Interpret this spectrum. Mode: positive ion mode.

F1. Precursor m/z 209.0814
+++ (> 40 %) at m/z 149.0601 [C9H9O2+ (loss of C2H4O2)]; 162.0551.
++ (10–40 %) at m/z 87.0443 [C4H7O2+ (loss of C7H6O2)]; 123.0444 [C7H7O2+ (loss of C4H6O2)]; 163.0585; 163.0756 [C10H11O2+ (loss of CH2O2)]; 163.0866; 191.0712 [C11H11O3+ (loss of H2O)]; 191.0819; 209.0815 [precursor].
+ (≤ 10 %) at m/z 149.0964; 150.0636; 192.0661; 192.1024.
Ion formula C11H13O4+; adduct and structure open. (p = 1.00). Retention 2.2 min.

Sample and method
Organism: Homo sapiens
Instrument: Q Exactive
Preparation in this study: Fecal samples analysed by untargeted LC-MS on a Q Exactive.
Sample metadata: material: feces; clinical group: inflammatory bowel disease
Data set: IBD Stool Samples Metabolomics
